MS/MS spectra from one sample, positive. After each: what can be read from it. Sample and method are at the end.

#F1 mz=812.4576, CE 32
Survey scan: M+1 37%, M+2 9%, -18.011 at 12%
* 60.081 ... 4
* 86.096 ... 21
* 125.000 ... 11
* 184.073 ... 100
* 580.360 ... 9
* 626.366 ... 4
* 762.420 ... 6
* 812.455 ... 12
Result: Unassigned. tR 5.0 min.

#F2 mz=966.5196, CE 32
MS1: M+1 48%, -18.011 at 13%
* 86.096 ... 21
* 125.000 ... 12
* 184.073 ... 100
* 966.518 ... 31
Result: Unknown. tR 5.0 min.

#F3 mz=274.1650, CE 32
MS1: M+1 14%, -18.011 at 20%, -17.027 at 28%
* 84.081 ... 7
* 95.085 ... 15 = C7H11+
* 97.065 ... 16 = C6H9O+
* 99.044 ... 8 = C5H7O2+
* 99.080 ... 9 = C6H11O+
* 101.060 ... 40 = C5H9O2+
* 107.086 ... 8 = C8H11+
* 109.064 ... 18 = C7H9O+
* 109.101 ... 34 = C8H13+
* 111.044 ... 27 = C6H7O2+
* 111.080 ... 36 = C7H11O+
* 113.060 ... 53 = C6H9O2+
* 119.086 ... 9 = C9H11+
* 121.101 ... 18
* 123.080 ... 15
* 123.117 ... 13
* 127.112 ... 20 = C8H15O+
* 137.096 ... 11 = C9H13O+
* 147.117 ... 12 = C11H15+
* 151.112 ... 18 = C10H15O+
* 155.107 ... 8 = C9H15O2+
* 169.122 ... 17 = C10H17O2+
* 175.111 ... 20 = C12H15O+ loss of CH9NO4
* 179.106 ... 14 = C11H15O2+ loss of C2H9NO3
* 183.101 ... 10 = C10H15O3+ loss of C3H9NO2
* 186.131 ... 10
* 193.122 ... 50 = C12H17O2+ loss of CH7NO3
* 197.117 ... 45 = C11H17O3+ loss of C2H7NO2
* 199.096 ... 12 = C10H15O4+ loss of C3H9NO
* 203.106 ... 10 = C13H15O2+ loss of H9NO3
* 211.133 ... 34 = C12H19O3+ loss of CH5NO2
* 221.117 ... 35 = C13H17O3+ loss of 2 H2O + NH3
* 239.128 ... 100 = C13H19O4+ loss of H2O + NH3
* 239.163 ... 10
* 257.138 ... 71 = C13H21O5+ loss of NH3
* 257.174 ... 11
Result: Ion formula C13H24NO5+; adduct and structure open. tR 5.0 min.

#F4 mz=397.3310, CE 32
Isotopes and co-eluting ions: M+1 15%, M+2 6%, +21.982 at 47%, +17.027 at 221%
* 55.054 ... 11 = C4H7+
* 57.070 ... 19 = C4H9+
* 67.054 ... 12 = C5H7+
* 69.070 ... 34 = C5H9+
* 70.065 ... 9
* 71.085 ... 24 = C5H11+
* 81.070 ... 25 = C6H9+
* 83.085 ... 30 = C6H11+
* 85.065 ... 9 = C5H9O+
* 85.101 ... 13 = C6H13+
* 89.060 ... 14
* 93.070 ... 8 = C7H9+
* 95.085 ... 46 = C7H11+
* 97.065 ... 9 = C6H9O+
* 97.101 ... 18 = C7H13+
* 107.085 ... 12 = C8H11+
* 109.101 ... 100 = C8H13+
* 111.117 ... 12 = C8H15+
* 115.086 ... 14
* 121.064 ... 19 = C8H9O+
* 121.101 ... 15
* 123.080 ... 13
* 123.117 ... 42
* 135.117 ... 10 = C10H15+
* 137.132 ... 22 = C10H17+
* 149.132 ... 13 = C11H17+
* 151.148 ... 41 = C11H19+
* 165.091 ... 10 = C10H13O2+
* 171.101 ... 10 = C9H15O3+
* 191.179 ... 12 = C14H23+
* 271.154 ... 48
* 309.315 ... 9 = C21H41O+ loss of C3H4O3
* 333.315 ... 23 = C23H41O+ loss of CH2O2 + H2O
* 351.325 ... 22 = C23H43O2+ loss of CH2O2
* 361.310 ... 18 = C24H41O2+ loss of 2 H2O
* 379.320 ... 65 = C24H43O3+ loss of H2O
Result: Ion formula C24H45O4+; adduct and structure open. tR 5.0 min.

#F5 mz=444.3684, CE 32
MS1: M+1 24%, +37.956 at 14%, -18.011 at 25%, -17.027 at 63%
* 55.054 ... 16 = C4H7+
* 57.070 ... 22 = C4H9+
* 67.054 ... 18 = C5H7+
* 69.070 ... 64 = C5H9+
* 71.086 ... 18 = C5H11+
* 81.070 ... 41 = C6H9+
* 83.085 ... 44 = C6H11+
* 84.081 ... 56
* 93.070 ... 17 = C7H9+
* 95.085 ... 64 = C7H11+
* 97.065 ... 33 = C6H9O+
* 97.101 ... 27 = C7H13+
* 99.044 ... 24 = C5H7O2+
* 99.080 ... 19 = C6H11O+
* 107.085 ... 29 = C8H11+
* 109.101 ... 100 = C8H13+
* 111.044 ... 21 = C6H7O2+
* 111.080 ... 21 = C7H11O+
* 111.117 ... 21 = C8H15+
* 113.060 ... 21 = C6H9O2+
* 121.101 ... 37
* 123.080 ... 40
* 123.117 ... 63
* 125.096 ... 19 = C8H13O+
* 135.116 ... 15 = C10H15+
* 137.096 ... 16 = C9H13O+
* 137.132 ... 16 = C10H17+
* 151.148 ... 27 = C11H19+
* 155.107 ... 16 = C9H15O2+
* 301.009 ... 16
* 363.325 ... 29 = C24H43O2+ loss of CH7NO3
* 373.310 ... 19 = C25H41O2+ loss of H9NO3
* 381.335 ... 15 = C24H45O3+ loss of CH5NO2
* 391.322 ... 37 = C25H43O3+ loss of 2 H2O + NH3
* 409.331 ... 82 = C25H45O4+ loss of H2O + NH3
* 427.343 ... 37 = C25H47O5+ loss of NH3
Result: Ion formula C25H50NO5+; adduct and structure open. tR 5.0 min.

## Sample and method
Source: Mus musculus
Instrument: Thermo Q Exactive HF hybrid Orbitrap
Medium: standard chow diet
Material: liver
Project: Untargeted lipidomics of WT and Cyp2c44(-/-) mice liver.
